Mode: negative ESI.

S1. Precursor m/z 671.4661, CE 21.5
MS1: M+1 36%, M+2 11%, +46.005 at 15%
78.9576 21
152.9945 28
255.2327 63 C16H31O2-
279.2329 34 C18H31O2-
291.9293 2
391.2257 100 C19H36O6P-
391.2769 5
409.2357 32 C19H38O7P-
415.2255 20 C21H36O6P-
433.2315 3
551.7028 2
671.4658 62 C37H68O8P- (precursor)
ID: phosphatidic acid; PA 16:0_18:2; C37H69O8P; [M-H]-. Elutes at 913 s.

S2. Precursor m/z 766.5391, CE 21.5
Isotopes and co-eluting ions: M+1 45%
95.8978 4
252.2297 4
279.2331 100 C18H31O2-
307.2639 33 C20H35O2-
352.3939 4
400.8771 5
438.3475 4
476.2878 4
766.5391 40 C43H77NO8P- (precursor)
ID: Ion C43H77NO8P-, likely [M-H]- of C43H78NO8P; structure open. Likely class: Glycerophospholipids. Confidence 0.98. Elutes at 914 s.

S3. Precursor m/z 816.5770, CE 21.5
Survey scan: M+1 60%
62.9166 5
68.9850 52
68.9892 85
84.0634 5
103.0130 5
265.2164 7 C17H29O2-
269.2485 16 C17H33O2-
279.2329 73 C18H31O2-
376.2298 6
756.5540 100 C42H79NO8P-
ID: phosphatidylcholine; PC 17:0_18:2; C43H82NO8P; [M+HCOO]-. Elutes at 918 s.

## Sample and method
Sample origin: Solanum lycopersicum
MS platform: Thermo Q Exactive Plus Orbitrap
Strain: Moneymaker
Method: C30 reversed phase, negative mode
Treatment: hypoxia (48 h waterlogging)
Material: roots
Extract: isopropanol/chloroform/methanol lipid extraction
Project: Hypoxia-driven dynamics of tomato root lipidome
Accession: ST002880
